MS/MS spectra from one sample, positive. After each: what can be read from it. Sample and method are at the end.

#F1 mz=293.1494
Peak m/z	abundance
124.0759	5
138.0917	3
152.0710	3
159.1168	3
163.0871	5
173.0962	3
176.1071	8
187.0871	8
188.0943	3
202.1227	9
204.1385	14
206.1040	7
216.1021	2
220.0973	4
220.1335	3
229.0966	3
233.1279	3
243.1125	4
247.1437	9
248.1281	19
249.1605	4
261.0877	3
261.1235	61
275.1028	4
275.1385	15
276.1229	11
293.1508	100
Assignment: The ion is C15H21N2O4+. Confidence 0.99. Eluted at 229 s.
Assigned peaks: 124.0759 C7H10NO+; 138.0917 C8H12NO+; 152.0710 C8H10NO2+; 159.1168 C12H15+; 163.0871 C9H11N2O+; 173.0962 C12H13O+; 176.1071 C11H14NO+; 187.0871 C11H11N2O+; 202.1227 C13H16NO+ (C2H5NO3 lost); 204.1385 C13H18NO+ (C2H3NO3 lost); 216.1021 C13H14NO2+ (C2H7NO2 lost); 220.0973 C12H14NO3+ (C3H7NO lost); 220.1335 C13H18NO2+ (C2H3NO2 lost); 229.0966 C13H13N2O2+ (C2H8O2 lost); 233.1279 C13H17N2O2+ (C2H4O2 lost); 243.1125 C14H15N2O2+ (CH6O2 lost); 247.1437 C14H19N2O2+ (CH2O2 lost); 248.1281 C14H18NO3+ (CH3NO lost); 249.1605 C14H21N2O2+ (CO2 lost); 261.1235 C14H17N2O3+ (CH4O lost); 275.1385 C15H19N2O3+ (H2O lost); 276.1229 C15H18NO4+ (NH3 lost); 293.1508 C15H21N2O4+ (precursor)

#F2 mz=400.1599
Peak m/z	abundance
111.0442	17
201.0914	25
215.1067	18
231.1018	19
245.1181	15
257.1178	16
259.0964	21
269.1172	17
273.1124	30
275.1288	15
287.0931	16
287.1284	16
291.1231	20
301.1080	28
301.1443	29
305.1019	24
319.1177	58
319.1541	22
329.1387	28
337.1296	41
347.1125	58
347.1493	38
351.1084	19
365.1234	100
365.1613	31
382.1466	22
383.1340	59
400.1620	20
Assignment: Likely formula C18H22O9 ([M+NH4]+, ion C18H26NO9+). Confidence 0.95. Eluted at 231 s.
Assigned peaks: 111.0442 C6H7O2+; 201.0914 C13H13O2+; 215.1067 C14H15O2+; 231.1018 C14H15O3+; 245.1181 C15H17O3+; 257.1178 C16H17O3+; 259.0964 C15H15O4+; 269.1172 C17H17O3+; 273.1124 C16H17O4+; 275.1288 C16H19O4+; 287.1284 C17H19O4+; 291.1231 C16H19O5+; 301.1080 C17H17O5+ (CH9NO4 lost); 305.1019 C16H17O6+ (C2H9NO3 lost); 319.1177 C17H19O6+ (CH7NO3 lost); 347.1125 C18H19O7+ (2 H2O + NH3 lost); 351.1084 C17H19O8+ (CH7NO lost); 365.1234 C18H21O8+ (H2O + NH3 lost); 383.1340 C18H23O9+ (NH3 lost); 400.1620 C18H26NO9+ (precursor)

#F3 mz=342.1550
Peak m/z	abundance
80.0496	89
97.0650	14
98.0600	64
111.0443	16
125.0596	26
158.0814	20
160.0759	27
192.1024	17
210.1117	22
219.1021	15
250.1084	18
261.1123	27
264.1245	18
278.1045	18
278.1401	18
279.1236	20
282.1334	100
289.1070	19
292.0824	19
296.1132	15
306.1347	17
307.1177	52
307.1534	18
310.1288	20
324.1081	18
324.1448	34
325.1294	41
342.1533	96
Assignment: The ion is C16H24NO7+. Confidence 1.00. Eluted at 239 s.
Assigned peaks: 80.0496 C5H6N+; 97.0650 C6H9O+; 98.0600 C5H8NO+; 111.0443 C6H7O2+; 125.0596 C7H9O2+; 158.0814 C7H12NO3+; 160.0759 C10H10NO+; 192.1024 C11H14NO2+; 210.1117 C11H16NO3+; 219.1021 C13H15O3+; 250.1084 C13H16NO4+ (C3H8O3 lost); 261.1123 C15H17O4+ (CH7NO3 lost); 279.1236 C15H19O5+ (CH5NO2 lost); 282.1334 C14H20NO5+ (C2H4O2 lost); 289.1070 C16H17O5+ (2 H2O + NH3 lost); 296.1132 C14H18NO6+ (C2H6O lost); 307.1177 C16H19O6+ (H2O + NH3 lost); 310.1288 C15H20NO6+ (CH4O lost); 324.1448 C16H22NO6+ (H2O lost); 342.1533 C16H24NO7+ (precursor)

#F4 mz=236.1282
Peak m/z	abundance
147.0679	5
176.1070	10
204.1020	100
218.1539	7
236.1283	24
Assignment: Likely formula C13H17NO3 ([M+H]+, ion C13H18NO3+). Confidence 0.88. Eluted at 239 s.
Assigned peaks: 176.1070 C11H14NO+ (C2H4O2 lost); 204.1020 C12H14NO2+ (CH4O lost); 236.1283 C13H18NO3+ (precursor)

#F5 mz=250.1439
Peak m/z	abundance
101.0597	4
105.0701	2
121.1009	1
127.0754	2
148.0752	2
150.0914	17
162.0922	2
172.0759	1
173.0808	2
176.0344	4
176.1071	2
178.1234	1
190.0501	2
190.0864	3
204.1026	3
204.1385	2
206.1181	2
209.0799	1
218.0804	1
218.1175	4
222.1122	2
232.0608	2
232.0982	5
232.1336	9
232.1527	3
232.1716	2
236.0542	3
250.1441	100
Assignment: The ion is C14H20NO3+. Confidence 1.00. Eluted at 242 s.
Assigned peaks: 101.0597 C5H9O2+; 105.0701 C8H9+; 121.1009 C9H13+; 127.0754 C7H11O2+; 148.0752 C9H10NO+; 150.0914 C9H12NO+; 162.0922 C10H12NO+ (C4H8O2 lost); 172.0759 C11H10NO+ (C3H10O2 lost); 176.1071 C11H14NO+ (C3H6O2 lost); 178.1234 C11H16NO+ (C3H4O2 lost); 190.0864 C11H12NO2+ (C3H8O lost); 204.1026 C12H14NO2+ (C2H6O lost); 204.1385 C13H18NO+ (CH2O2 lost); 206.1181 C12H16NO2+ (C2H4O lost); 218.1175 C13H16NO2+ (CH4O lost); 222.1122 C12H16NO3+ (C2H4 lost); 232.1336 C14H18NO2+ (H2O lost); 250.1441 C14H20NO3+ (precursor)

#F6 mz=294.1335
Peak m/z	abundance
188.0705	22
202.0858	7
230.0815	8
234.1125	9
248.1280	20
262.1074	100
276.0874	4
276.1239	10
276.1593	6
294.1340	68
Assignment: Likely formula C15H19NO5 ([M+H]+, ion C15H20NO5+). Confidence 0.88. Eluted at 245 s.
Assigned peaks: 188.0705 C11H10NO2+; 202.0858 C12H12NO2+ (C3H8O3 lost); 230.0815 C13H12NO3+ (C2H8O2 lost); 234.1125 C13H16NO3+ (C2H4O2 lost); 248.1280 C14H18NO3+ (CH2O2 lost); 262.1074 C14H16NO4+ (CH4O lost); 276.1239 C15H18NO4+ (H2O lost); 294.1340 C15H20NO5+ (precursor)

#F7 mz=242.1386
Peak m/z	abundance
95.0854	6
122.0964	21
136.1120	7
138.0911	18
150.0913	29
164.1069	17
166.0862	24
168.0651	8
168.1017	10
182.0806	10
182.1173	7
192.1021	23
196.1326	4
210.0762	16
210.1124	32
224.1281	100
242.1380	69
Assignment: Likely formula C12H19NO4 ([M+H]+, ion C12H20NO4+). Confidence 0.91. Eluted at 249 s.
Assigned peaks: 95.0854 C7H11+; 122.0964 C8H12N+; 136.1120 C9H14N+; 138.0911 C8H12NO+; 150.0913 C9H12NO+ (C3H8O3 lost); 164.1069 C10H14NO+ (C2H6O3 lost); 166.0862 C9H12NO2+ (C3H8O2 lost); 168.0651 C8H10NO3+ (C4H10O lost); 168.1017 C9H14NO2+ (C3H6O2 lost); 182.0806 C9H12NO3+ (C3H8O lost); 182.1173 C10H16NO2+ (C2H4O2 lost); 192.1021 C11H14NO2+ (CH6O2 lost); 196.1326 C11H18NO2+ (CH2O2 lost); 210.1124 C11H16NO3+ (CH4O lost); 224.1281 C12H18NO3+ (H2O lost); 242.1380 C12H20NO4+ (precursor)

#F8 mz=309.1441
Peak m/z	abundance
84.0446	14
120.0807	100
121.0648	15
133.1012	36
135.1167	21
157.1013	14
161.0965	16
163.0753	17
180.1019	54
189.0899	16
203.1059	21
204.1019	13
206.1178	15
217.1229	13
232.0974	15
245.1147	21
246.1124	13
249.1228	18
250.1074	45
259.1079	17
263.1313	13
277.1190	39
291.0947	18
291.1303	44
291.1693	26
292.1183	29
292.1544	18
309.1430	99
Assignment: Tentative composition C15H21N2O5+. Confidence 0.53. Eluted at 250 s.
Assigned peaks: 84.0446 C4H6NO+; 120.0807 C8H10N+; 121.0648 C8H9O+; 133.1012 C10H13+; 135.1167 C10H15+; 157.1013 C12H13+; 161.0965 C11H13O+; 163.0753 C10H11O2+; 180.1019 C10H14NO2+; 203.1059 C13H15O2+; 204.1019 C12H14NO2+; 206.1178 C12H16NO2+; 217.1229 C14H17O2+ (CH4N2O3 lost); 232.0974 C13H14NO3+ (C2H7NO2 lost); 246.1124 C14H16NO3+ (CH5NO2 lost); 249.1228 C13H17N2O3+ (C2H4O2 lost); 250.1074 C13H16NO4+ (C2H5NO lost); 259.1079 C14H15N2O3+ (CH6O2 lost); 277.1190 C14H17N2O4+ (CH4O lost); 292.1183 C15H18NO5+ (NH3 lost); 309.1430 C15H21N2O5+ (precursor)

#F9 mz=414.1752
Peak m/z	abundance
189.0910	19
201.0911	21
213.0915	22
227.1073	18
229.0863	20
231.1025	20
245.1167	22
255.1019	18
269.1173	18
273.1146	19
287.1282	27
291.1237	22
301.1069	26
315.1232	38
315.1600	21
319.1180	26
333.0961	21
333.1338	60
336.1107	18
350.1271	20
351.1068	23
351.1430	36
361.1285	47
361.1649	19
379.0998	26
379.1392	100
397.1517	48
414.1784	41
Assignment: Likely formula C19H24O9 ([M+NH4]+, ion C19H28NO9+). Confidence 0.94. Eluted at 251 s.
Assigned peaks: 189.0910 C12H13O2+; 201.0911 C13H13O2+; 213.0915 C14H13O2+; 227.1073 C15H15O2+; 231.1025 C14H15O3+; 245.1167 C15H17O3+; 255.1019 C16H15O3+; 269.1173 C17H17O3+; 287.1282 C17H19O4+; 291.1237 C16H19O5+; 301.1069 C17H17O5+; 315.1232 C18H19O5+ (CH9NO4 lost); 319.1180 C17H19O6+ (C2H9NO3 lost); 333.0961 C17H17O7+ (C2H11NO2 lost); 333.1338 C18H21O6+ (CH7NO3 lost); 351.1068 C17H19O8+ (C2H9NO lost); 351.1430 C18H23O7+ (CH5NO2 lost); 361.1285 C19H21O7+ (2 H2O + NH3 lost); 379.1392 C19H23O8+ (H2O + NH3 lost); 414.1784 C19H28NO9+ (precursor)

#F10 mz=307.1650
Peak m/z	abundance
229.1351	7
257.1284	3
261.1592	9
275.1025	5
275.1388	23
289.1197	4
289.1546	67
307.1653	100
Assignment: Likely formula C16H22N2O4 ([M+H]+, ion C16H23N2O4+). Confidence 0.75. Eluted at 253 s.
Assigned peaks: 257.1284 C15H17N2O2+ (CH6O2 lost); 261.1592 C15H21N2O2+ (CH2O2 lost); 275.1388 C15H19N2O3+ (CH4O lost); 289.1546 C16H21N2O3+ (H2O lost); 307.1653 C16H23N2O4+ (precursor)

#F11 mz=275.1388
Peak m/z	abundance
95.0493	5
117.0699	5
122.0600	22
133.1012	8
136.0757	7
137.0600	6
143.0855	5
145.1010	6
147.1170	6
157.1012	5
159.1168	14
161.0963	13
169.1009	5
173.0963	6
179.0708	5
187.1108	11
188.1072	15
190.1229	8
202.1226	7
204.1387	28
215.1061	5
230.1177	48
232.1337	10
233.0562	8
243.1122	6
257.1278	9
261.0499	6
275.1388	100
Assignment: The ion is C15H19N2O3+. Confidence 1.00. Eluted at 258 s.
Assigned peaks: 95.0493 C6H7O+; 117.0699 C9H9+; 122.0600 C7H8NO+; 133.1012 C10H13+; 136.0757 C8H10NO+; 137.0600 C8H9O2+; 143.0855 C11H11+; 145.1010 C11H13+; 147.1170 C11H15+; 157.1012 C12H13+; 159.1168 C12H15+; 161.0963 C11H13O+; 169.1009 C13H13+; 173.0963 C12H13O+; 179.0708 C10H11O3+ (C5H8N2 lost); 187.1108 C13H15O+ (C2H4N2O2 lost); 188.1072 C12H14NO+ (C3H5NO2 lost); 190.1229 C12H16NO+ (C3H3NO2 lost); 202.1226 C13H16NO+ (C2H3NO2 lost); 204.1387 C13H18NO+ (C2HNO2 lost); 215.1061 C14H15O2+ (CH4N2O lost); 230.1177 C14H16NO2+ (CH3NO lost); 232.1337 C14H18NO2+ (HNCO lost); 243.1122 C14H15N2O2+ (CH4O lost); 257.1278 C15H17N2O2+ (H2O lost); 275.1388 C15H19N2O3+ (precursor)

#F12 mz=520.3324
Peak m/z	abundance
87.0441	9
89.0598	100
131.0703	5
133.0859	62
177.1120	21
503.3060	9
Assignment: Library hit: undecaethylene glycol; C22H46O12; [M+NH4]+; OCCOCCOCCOCCOCCOCCOCCOCCOCCOCCOCCO. Stereochemistry is not determined. (Organooxygen compounds). Eluted at 259 s.
Assigned peaks: 87.0441 C4H7O2+; 89.0598 C4H9O2+; 131.0703 C6H11O3+; 133.0859 C6H13O3+; 177.1120 C8H17O4+; 503.3060 C22H47O12+ (NH3 lost)

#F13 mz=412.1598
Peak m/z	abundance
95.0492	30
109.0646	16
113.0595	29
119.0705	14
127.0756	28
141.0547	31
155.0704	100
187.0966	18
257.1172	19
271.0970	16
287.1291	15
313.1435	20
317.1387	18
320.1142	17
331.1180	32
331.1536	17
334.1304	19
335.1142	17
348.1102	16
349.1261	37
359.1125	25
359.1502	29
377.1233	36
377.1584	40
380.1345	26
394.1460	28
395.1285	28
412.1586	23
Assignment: The ion is C19H26NO9+. Confidence 0.95. Eluted at 263 s.
Assigned peaks: 95.0492 C6H7O+; 109.0646 C7H9O+; 113.0595 C6H9O2+; 119.0705 C5H11O3+; 127.0756 C7H11O2+; 141.0547 C7H9O3+; 155.0704 C8H11O3+; 187.0966 C9H15O4+; 257.1172 C16H17O3+; 271.0970 C16H15O4+; 317.1387 C18H21O5+ (CH5NO4 lost); 331.1180 C18H19O6+ (CH7NO3 lost); 359.1125 C19H19O7+ (2 H2O + NH3 lost); 377.1233 C19H21O8+ (H2O + NH3 lost); 380.1345 C18H22NO8+ (CH4O lost); 412.1586 C19H26NO9+ (precursor)

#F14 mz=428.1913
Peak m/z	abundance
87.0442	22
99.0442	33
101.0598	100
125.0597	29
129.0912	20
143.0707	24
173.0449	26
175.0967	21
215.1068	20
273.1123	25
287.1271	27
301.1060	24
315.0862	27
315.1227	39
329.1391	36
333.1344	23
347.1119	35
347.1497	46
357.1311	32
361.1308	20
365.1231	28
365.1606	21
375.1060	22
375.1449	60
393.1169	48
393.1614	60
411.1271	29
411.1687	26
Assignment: Likely formula C20H26O9 ([M+NH4]+, ion C20H30NO9+). Confidence 0.95. Eluted at 263 s.
Assigned peaks: 87.0442 C4H7O2+; 99.0442 C5H7O2+; 101.0598 C5H9O2+; 125.0597 C7H9O2+; 129.0912 C7H13O2+; 143.0707 C7H11O3+; 173.0449 C7H9O5+; 175.0967 C8H15O4+; 215.1068 C14H15O2+; 287.1271 C17H19O4+; 315.0862 C17H15O6+; 315.1227 C18H19O5+; 329.1391 C19H21O5+ (CH9NO4 lost); 347.1119 C18H19O7+ (C2H11NO2 lost); 347.1497 C19H23O6+ (CH7NO3 lost); 365.1231 C18H21O8+ (C2H9NO lost); 365.1606 C19H25O7+ (CH5NO2 lost); 375.1449 C20H23O7+ (2 H2O + NH3 lost)

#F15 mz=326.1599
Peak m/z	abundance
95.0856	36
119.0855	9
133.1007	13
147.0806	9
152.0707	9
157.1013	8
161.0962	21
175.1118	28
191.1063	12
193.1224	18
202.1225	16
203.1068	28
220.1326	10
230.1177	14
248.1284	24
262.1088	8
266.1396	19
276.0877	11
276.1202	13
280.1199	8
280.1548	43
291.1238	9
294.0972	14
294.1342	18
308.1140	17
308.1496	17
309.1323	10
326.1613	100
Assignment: Likely formula C16H23NO6 ([M+H]+, ion C16H24NO6+). Class: Carboxylic acids and derivatives. Confidence 0.88. Eluted at 264 s.
Assigned peaks: 95.0856 C7H11+; 119.0855 C9H11+; 133.1007 C10H13+; 147.0806 C10H11O+; 152.0707 C8H10NO2+; 157.1013 C12H13+; 161.0962 C11H13O+; 175.1118 C12H15O+; 191.1063 C12H15O2+; 193.1224 C12H17O2+; 202.1225 C13H16NO+; 203.1068 C13H15O2+; 220.1326 C13H18NO2+; 230.1177 C14H16NO2+ (C2H8O4 lost); 248.1284 C14H18NO3+ (C2H6O3 lost); 266.1396 C14H20NO4+ (C2H4O2 lost); 280.1548 C15H22NO4+ (CH2O2 lost); 294.1342 C15H20NO5+ (CH4O lost); 308.1496 C16H22NO5+ (H2O lost); 309.1323 C16H21O6+ (NH3 lost); 326.1613 C16H24NO6+ (precursor)

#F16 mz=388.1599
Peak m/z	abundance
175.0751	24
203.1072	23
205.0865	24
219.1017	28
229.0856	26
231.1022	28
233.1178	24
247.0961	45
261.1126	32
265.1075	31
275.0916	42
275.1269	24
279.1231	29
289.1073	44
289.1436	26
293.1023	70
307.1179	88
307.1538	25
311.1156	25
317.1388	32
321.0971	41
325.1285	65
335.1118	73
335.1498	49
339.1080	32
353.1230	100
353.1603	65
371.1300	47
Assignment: Likely formula C17H22O9 ([M+NH4]+, ion C17H26NO9+). Class: Prenol lipids. Confidence 0.98. Eluted at 267 s.
Assigned peaks: 175.0751 C11H11O2+; 203.1072 C13H15O2+; 205.0865 C12H13O3+; 219.1017 C13H15O3+; 229.0856 C14H13O3+; 231.1022 C14H15O3+; 233.1178 C14H17O3+; 247.0961 C14H15O4+; 261.1126 C15H17O4+; 265.1075 C14H17O5+; 275.0916 C15H15O5+; 275.1269 C16H19O4+; 279.1231 C15H19O5+; 289.1073 C16H17O5+ (CH9NO4 lost); 293.1023 C15H17O6+ (C2H9NO3 lost); 307.1179 C16H19O6+ (CH7NO3 lost); 321.0971 C16H17O7+ (CH9NO2 lost); 325.1285 C16H21O7+ (CH5NO2 lost); 335.1118 C17H19O7+ (2 H2O + NH3 lost); 339.1080 C16H19O8+ (CH7NO lost); 353.1230 C17H21O8+ (H2O + NH3 lost)

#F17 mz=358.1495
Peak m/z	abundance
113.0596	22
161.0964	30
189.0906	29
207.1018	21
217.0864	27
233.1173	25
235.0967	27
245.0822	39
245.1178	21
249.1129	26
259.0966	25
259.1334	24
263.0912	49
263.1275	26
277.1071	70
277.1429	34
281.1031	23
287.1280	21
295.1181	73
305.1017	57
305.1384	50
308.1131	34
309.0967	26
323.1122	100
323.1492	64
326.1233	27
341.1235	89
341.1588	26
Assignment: The ion is C16H24NO8+. Confidence 1.00. Eluted at 267 s.
Assigned peaks: 113.0596 C6H9O2+; 161.0964 C11H13O+; 189.0906 C12H13O2+; 207.1018 C12H15O3+; 217.0864 C13H13O3+; 233.1173 C14H17O3+; 235.0967 C13H15O4+; 245.1178 C15H17O3+; 249.1129 C14H17O4+; 259.0966 C15H15O4+ (CH9NO4 lost); 263.0912 C14H15O5+ (C2H9NO3 lost); 263.1275 C15H19O4+ (CH5NO4 lost); 277.1071 C15H17O5+ (CH7NO3 lost); 295.1181 C15H19O6+ (CH5NO2 lost); 305.1017 C16H17O6+ (2 H2O + NH3 lost); 308.1131 C15H18NO6+ (CH6O2 lost); 309.0967 C15H17O7+ (CH7NO lost); 323.1122 C16H19O7+ (H2O + NH3 lost); 326.1233 C15H20NO7+ (CH4O lost); 341.1235 C16H21O8+ (NH3 lost)

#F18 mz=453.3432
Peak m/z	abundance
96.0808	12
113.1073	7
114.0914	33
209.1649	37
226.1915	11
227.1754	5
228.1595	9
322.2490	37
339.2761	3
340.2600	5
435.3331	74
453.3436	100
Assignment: The ion is C24H45N4O4+. Class: Lactams. Confidence 0.99. Eluted at 267 s.
Assigned peaks: 96.0808 C6H10N+; 113.1073 C6H13N2+; 114.0914 C6H12NO+; 209.1649 C12H21N2O+; 226.1915 C12H24N3O+; 227.1754 C12H23N2O2+; 228.1595 C12H22NO3+; 322.2490 C18H32N3O2+; 339.2761 C18H35N4O2+; 340.2600 C18H34N3O3+; 435.3331 C24H43N4O3+ (H2O lost); 453.3436 C24H45N4O4+ (precursor)

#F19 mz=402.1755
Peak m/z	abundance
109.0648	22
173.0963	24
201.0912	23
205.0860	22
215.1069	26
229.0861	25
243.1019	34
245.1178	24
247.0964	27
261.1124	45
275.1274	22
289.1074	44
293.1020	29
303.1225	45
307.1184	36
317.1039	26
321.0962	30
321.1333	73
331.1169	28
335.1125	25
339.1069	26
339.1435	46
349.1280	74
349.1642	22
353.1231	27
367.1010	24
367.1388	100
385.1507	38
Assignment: Likely formula C18H24O9 ([M+NH4]+, ion C18H28NO9+). Confidence 0.97. Eluted at 268 s.
Assigned peaks: 109.0648 C7H9O+; 173.0963 C12H13O+; 201.0912 C13H13O2+; 205.0860 C12H13O3+; 215.1069 C14H15O2+; 243.1019 C15H15O3+; 245.1178 C15H17O3+; 261.1124 C15H17O4+; 275.1274 C16H19O4+; 289.1074 C16H17O5+; 293.1020 C15H17O6+; 303.1225 C17H19O5+ (CH9NO4 lost); 307.1184 C16H19O6+ (C2H9NO3 lost); 321.0962 C16H17O7+ (C2H11NO2 lost); 321.1333 C17H21O6+ (CH7NO3 lost); 331.1169 C18H19O6+ (H9NO3 lost); 335.1125 C17H19O7+ (CH9NO2 lost); 339.1069 C16H19O8+ (C2H9NO lost); 339.1435 C17H23O7+ (CH5NO2 lost); 349.1280 C18H21O7+ (2 H2O + NH3 lost); 353.1231 C17H21O8+ (CH7NO lost); 367.1388 C18H23O8+ (H2O + NH3 lost)

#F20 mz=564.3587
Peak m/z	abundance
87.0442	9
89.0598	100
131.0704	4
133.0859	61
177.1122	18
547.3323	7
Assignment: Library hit: dodecaethylene glycol; C24H50O13; [M+NH4]+; OCCOCCOCCOCCOCCOCCOCCOCCOCCOCCOCCOCCO. Eluted at 269 s.
Assigned peaks: 87.0442 C4H7O2+; 89.0598 C4H9O2+; 131.0704 C6H11O3+; 133.0859 C6H13O3+; 177.1122 C8H17O4+; 547.3323 C24H51O13+ (NH3 lost)

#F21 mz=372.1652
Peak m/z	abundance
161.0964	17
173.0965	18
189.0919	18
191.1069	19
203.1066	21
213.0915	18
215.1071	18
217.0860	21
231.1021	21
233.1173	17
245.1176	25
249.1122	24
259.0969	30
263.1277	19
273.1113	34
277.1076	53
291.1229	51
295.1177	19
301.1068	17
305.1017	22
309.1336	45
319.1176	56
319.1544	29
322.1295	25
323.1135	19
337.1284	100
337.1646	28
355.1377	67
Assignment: The ion is C17H26NO8+. Confidence 1.00. Eluted at 271 s.
Assigned peaks: 161.0964 C11H13O+; 173.0965 C12H13O+; 189.0919 C12H13O2+; 191.1069 C12H15O2+; 203.1066 C13H15O2+; 213.0915 C14H13O2+; 215.1071 C14H15O2+; 231.1021 C14H15O3+; 233.1173 C14H17O3+; 245.1176 C15H17O3+; 249.1122 C14H17O4+; 259.0969 C15H15O4+; 263.1277 C15H19O4+; 273.1113 C16H17O4+ (CH9NO4 lost); 277.1076 C15H17O5+ (C2H9NO3 lost); 291.1229 C16H19O5+ (CH7NO3 lost); 295.1177 C15H19O6+ (C2H7NO2 lost); 301.1068 C17H17O5+ (H9NO3 lost); 305.1017 C16H17O6+ (CH9NO2 lost); 309.1336 C16H21O6+ (CH5NO2 lost); 319.1176 C17H19O6+ (2 H2O + NH3 lost); 322.1295 C16H20NO6+ (CH6O2 lost); 323.1135 C16H19O7+ (CH7NO lost); 337.1284 C17H21O7+ (H2O + NH3 lost)

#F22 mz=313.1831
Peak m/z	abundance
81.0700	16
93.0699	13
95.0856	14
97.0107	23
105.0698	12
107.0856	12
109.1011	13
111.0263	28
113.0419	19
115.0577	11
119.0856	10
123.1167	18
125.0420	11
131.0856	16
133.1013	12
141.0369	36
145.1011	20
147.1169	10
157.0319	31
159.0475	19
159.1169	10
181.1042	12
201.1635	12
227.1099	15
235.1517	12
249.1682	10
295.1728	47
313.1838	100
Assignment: Tentative composition C17H29O3S+. Confidence 0.85. Eluted at 272 s.
Assigned peaks: 81.0700 C6H9+; 93.0699 C7H9+; 95.0856 C7H11+; 97.0107 C5H5S+; 105.0698 C8H9+; 107.0856 C8H11+; 109.1011 C8H13+; 111.0263 C6H7S+; 113.0419 C6H9S+; 115.0577 C6H11S+; 119.0856 C9H11+; 123.1167 C9H15+; 125.0420 C7H9S+; 131.0856 C10H11+; 133.1013 C10H13+; 141.0369 C7H9OS+; 145.1011 C11H13+; 147.1169 C11H15+; 157.0319 C7H9O2S+; 159.0475 C7H11O2S+; 159.1169 C12H15+; 181.1042 C11H17S+; 201.1635 C15H21+; 227.1099 C12H19O2S+ (C5H10O lost); 235.1517 C15H23S+ (C2H6O3 lost); 295.1728 C17H27O2S+ (H2O lost); 313.1838 C17H29O3S+ (precursor)

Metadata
Source given for the study: environmental samples
Mass spectrometer: Q Exactive
Study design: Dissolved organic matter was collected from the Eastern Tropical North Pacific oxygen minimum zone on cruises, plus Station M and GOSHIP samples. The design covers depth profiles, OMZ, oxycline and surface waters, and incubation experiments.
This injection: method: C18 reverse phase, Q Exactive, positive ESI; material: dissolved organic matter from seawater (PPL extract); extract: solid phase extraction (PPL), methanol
Title: Lab ETNP 2017 and 2018
